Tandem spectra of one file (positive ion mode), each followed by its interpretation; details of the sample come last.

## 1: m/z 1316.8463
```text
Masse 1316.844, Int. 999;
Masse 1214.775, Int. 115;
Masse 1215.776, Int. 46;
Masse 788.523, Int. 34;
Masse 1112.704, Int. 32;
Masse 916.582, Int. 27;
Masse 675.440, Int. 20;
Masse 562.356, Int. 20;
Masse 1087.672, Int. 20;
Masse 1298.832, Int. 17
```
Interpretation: Unassigned. Retention time: 531 s.

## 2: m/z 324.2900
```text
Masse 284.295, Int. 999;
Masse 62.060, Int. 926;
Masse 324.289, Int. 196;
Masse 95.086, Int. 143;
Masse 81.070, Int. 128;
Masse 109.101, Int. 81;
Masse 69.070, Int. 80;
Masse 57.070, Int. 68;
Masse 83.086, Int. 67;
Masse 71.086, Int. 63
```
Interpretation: Level 3: NAE 18:2 | C20H37NO2 | [M+H]+. The chain is known only by its carbons and double bonds. Retention time: 523 s.
Annotated peaks: m/z 57.070 C4H9+ | m/z 62.060 C2H8NO+ | m/z 69.070 C5H9+ | m/z 71.086 C5H11+ | m/z 81.070 C6H9+ | m/z 83.086 C6H11+ | m/z 95.086 C7H11+ | m/z 109.101 C8H13+ | m/z 324.289 C20H38NO2+ (precursor)

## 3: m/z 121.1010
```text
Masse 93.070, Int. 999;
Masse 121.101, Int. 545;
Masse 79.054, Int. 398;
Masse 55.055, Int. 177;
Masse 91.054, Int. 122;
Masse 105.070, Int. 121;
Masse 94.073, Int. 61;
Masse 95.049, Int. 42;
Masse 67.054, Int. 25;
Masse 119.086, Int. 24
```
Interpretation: Ion formula C9H13+; adduct and structure open. Confidence 1.00. Retention time: 542 s.
Annotated peaks: m/z 55.055 C4H7+ | m/z 79.054 C6H7+ | m/z 91.054 C7H7+ | m/z 93.070 C7H9+ | m/z 105.070 C8H9+

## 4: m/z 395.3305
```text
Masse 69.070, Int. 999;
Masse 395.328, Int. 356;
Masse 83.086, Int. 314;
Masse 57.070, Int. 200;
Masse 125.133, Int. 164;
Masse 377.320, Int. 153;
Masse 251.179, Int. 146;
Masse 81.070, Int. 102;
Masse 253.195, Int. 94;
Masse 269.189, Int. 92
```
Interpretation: C28H43O+; most likely C28H42O as [M+H]+. No structure assigned. Likely class: Steroids and steroid derivatives. Confidence 0.77. Retention time: 527 s.
Annotated peaks: m/z 57.070 C4H9+ | m/z 69.070 C5H9+ | m/z 81.070 C6H9+ | m/z 83.086 C6H11+ | m/z 125.133 C9H17+ | m/z 251.179 C19H23+ | m/z 253.195 C19H25+ | m/z 377.320 C28H41+ | m/z 395.328 C28H43O+ (precursor)
Structure candidates, most likely first: CC(C)C(C)C=CC(C)C1CC=C2C3=C(CCC21C)C1(C)CCC(O)CC1=CC3 as [M+H]+ (0.34) | Cerevisterol, CC(C)C(C)C=CC(C)C1CCC2C3=CC(O)C4(O)CC(O)CCC4(C)C3CCC21C as [M+H-2H2O]+ (0.14) | other (0.52)

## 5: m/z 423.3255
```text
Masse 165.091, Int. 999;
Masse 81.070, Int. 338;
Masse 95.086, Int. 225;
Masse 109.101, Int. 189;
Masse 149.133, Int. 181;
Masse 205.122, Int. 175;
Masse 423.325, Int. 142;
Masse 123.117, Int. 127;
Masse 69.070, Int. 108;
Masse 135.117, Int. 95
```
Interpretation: Ion formula C29H43O2+; adduct and structure open. Likely class: Prenol lipids. Confidence 1.00. Retention time: 545 s.
Annotated peaks: m/z 69.070 C5H9+ | m/z 81.070 C6H9+ | m/z 95.086 C7H11+ | m/z 109.101 C8H13+ | m/z 149.133 C11H17+ | m/z 165.091 C10H13O2+ | m/z 205.122 C13H17O2+ | m/z 423.325 C29H43O2+ (precursor)
Structure candidates, most likely first: Vatiquinone, CC(C)=CCCC(C)=CCCC(C)=CCCC(C)(O)CCC1=C(C)C(=O)C(C)=C(C)C1=O as [M+H-H2O]+ (0.30) | CC(C)=CCCC(C)=CC=CC(C)=CCCC1(C)CCc2c(C)c(O)c(C)c(C)c2O1 as [M+H]+ (0.10) | other (0.60)

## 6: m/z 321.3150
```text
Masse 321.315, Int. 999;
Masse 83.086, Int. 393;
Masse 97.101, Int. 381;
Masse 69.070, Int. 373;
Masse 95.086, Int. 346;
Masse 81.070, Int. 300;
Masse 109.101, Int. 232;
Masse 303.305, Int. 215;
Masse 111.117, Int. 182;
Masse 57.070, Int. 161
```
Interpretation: Ion formula C22H41O+; adduct and structure open. Likely class: Fatty Acyls. Confidence 1.00. Retention time: 554 s.
Annotated peaks: m/z 57.070 C4H9+ | m/z 69.070 C5H9+ | m/z 81.070 C6H9+ | m/z 83.086 C6H11+ | m/z 95.086 C7H11+ | m/z 97.101 C7H13+ | m/z 109.101 C8H13+ | m/z 111.117 C8H15+ | m/z 303.305 C22H39+ | m/z 321.315 C22H41O+ (precursor)

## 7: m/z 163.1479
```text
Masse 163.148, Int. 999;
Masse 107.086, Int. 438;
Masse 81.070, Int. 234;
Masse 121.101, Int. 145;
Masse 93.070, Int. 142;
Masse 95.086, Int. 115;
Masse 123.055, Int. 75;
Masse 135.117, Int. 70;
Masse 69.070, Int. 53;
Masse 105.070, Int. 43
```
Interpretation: Ion formula C12H19+; adduct and structure open. Confidence 1.00. Retention time: 542 s.
Annotated peaks: m/z 69.070 C5H9+ | m/z 81.070 C6H9+ | m/z 93.070 C7H9+ | m/z 95.086 C7H11+ | m/z 105.070 C8H9+ | m/z 107.086 C8H11+ | m/z 163.148 C12H19+ (precursor)

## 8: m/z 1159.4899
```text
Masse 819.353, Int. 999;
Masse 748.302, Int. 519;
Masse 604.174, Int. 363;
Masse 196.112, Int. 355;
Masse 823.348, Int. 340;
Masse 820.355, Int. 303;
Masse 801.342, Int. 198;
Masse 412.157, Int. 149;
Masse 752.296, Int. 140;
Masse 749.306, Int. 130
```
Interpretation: Unassigned. Retention time: 555 s.

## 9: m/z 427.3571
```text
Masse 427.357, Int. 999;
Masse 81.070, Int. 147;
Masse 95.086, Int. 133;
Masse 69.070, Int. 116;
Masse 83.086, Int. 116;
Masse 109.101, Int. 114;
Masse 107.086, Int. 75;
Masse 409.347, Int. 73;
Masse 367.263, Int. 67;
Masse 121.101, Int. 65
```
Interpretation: C29H47O2+; most likely C29H46O2 as [M+H]+. No structure assigned. Likely class: Steroids and steroid derivatives. Confidence 0.91. Retention time: 547 s.
Annotated peaks: m/z 69.070 C5H9+ | m/z 81.070 C6H9+ | m/z 83.086 C6H11+ | m/z 95.086 C7H11+ | m/z 107.086 C8H11+ | m/z 109.101 C8H13+ | m/z 409.347 C29H45O+ | m/z 427.357 C29H47O2+ (precursor)
Structure candidates for C29H46O2 [M+H]+, most likely first: 6-Hydroxystigmasta-4,22-dien-3-one, CCC(C=CC(C)C1CCC2C3CC(O)C4=CC(=O)CCC4(C)C3CCC12C)C(C)C (0.10) | 7-Oxostigmasterol, CCC(C=CC(C)C1CCC2C3C(=O)C=C4CC(O)CCC4(C)C3CCC12C)C(C)C (0.10) | CCC(C=CC(C)C1CCC2C3CC(=O)C4CC5OC5CC4(C)C3CCC12C)C(C)C (0.07) | CCC(C=CC(C)C1CCC2C3CC=C4CC(O)CC(=O)C4(C)C3CCC12C)C(C)C (0.04) | other (0.69)

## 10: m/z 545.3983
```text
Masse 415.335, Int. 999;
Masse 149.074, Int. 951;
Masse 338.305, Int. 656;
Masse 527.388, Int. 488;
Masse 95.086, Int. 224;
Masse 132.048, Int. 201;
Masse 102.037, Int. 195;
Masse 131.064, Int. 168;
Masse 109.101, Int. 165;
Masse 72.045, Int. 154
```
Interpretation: C29H57N2O5S+; most likely C29H56N2O5S as [M+H]+. No structure assigned. Likely class: Fatty Acyls. Confidence 0.96. Retention time: 524 s.
Annotated peaks: m/z 72.045 C3H6NO+ | m/z 95.086 C7H11+ | m/z 102.037 C4H8NS+ | m/z 109.101 C8H13+ | m/z 131.064 C5H11N2S+ | m/z 132.048 C5H10NOS+ | m/z 149.074 C5H13N2OS+ | m/z 338.305 C21H40NO2+ | m/z 415.335 C23H47N2O2S+ | m/z 527.388 C29H55N2O4S+
Structure candidates for C29H56N2O5S [M+H]+, most likely first: CCCCCCCCCCCCCCCCCC(=O)SCCNC(=O)CCNC(=O)C(O)C(C)(C)CO (in silico) (0.21) | other (0.79)

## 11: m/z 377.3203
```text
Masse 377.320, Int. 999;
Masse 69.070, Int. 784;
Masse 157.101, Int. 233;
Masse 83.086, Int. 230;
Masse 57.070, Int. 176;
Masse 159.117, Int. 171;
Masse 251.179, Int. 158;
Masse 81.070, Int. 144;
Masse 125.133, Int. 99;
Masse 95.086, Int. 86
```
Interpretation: Ion formula C28H41+; adduct and structure open. Likely class: Steroids and steroid derivatives. Confidence 1.00. Retention time: 534 s.
Annotated peaks: m/z 57.070 C4H9+ | m/z 69.070 C5H9+ | m/z 81.070 C6H9+ | m/z 83.086 C6H11+ | m/z 95.086 C7H11+ | m/z 125.133 C9H17+ | m/z 157.101 C12H13+ | m/z 159.117 C12H15+ | m/z 251.179 C19H23+ | m/z 377.320 C28H41+ (precursor)

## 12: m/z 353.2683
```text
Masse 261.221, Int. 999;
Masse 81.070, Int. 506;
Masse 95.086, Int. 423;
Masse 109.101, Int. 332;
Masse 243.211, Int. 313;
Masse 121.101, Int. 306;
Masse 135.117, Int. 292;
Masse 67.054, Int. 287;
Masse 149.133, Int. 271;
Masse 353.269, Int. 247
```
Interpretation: Ion formula C21H37O4+; adduct and structure open. Likely class: Fatty Acyls. Confidence 1.00. Retention time: 544 s.
Annotated peaks: m/z 67.054 C5H7+ | m/z 81.070 C6H9+ | m/z 95.086 C7H11+ | m/z 109.101 C8H13+ | m/z 149.133 C11H17+ | m/z 243.211 C18H27+ | m/z 261.221 C18H29O+ | m/z 353.269 C21H37O4+ (precursor)

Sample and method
Organism or sample type: Alternaria
Instrument: Q Exactive
Study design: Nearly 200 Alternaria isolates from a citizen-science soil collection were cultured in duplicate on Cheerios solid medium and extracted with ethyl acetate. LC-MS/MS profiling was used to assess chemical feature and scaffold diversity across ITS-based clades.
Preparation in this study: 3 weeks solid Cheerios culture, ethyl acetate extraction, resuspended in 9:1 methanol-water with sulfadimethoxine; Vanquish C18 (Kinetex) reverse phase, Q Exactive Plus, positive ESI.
Run details: method: C18 reverse phase, positive ESI, Q Exactive; material: fungal culture extract; extract: ethyl acetate; time: 3 weeks
Title: Chemical and Genetic Fungal Diversity
Repository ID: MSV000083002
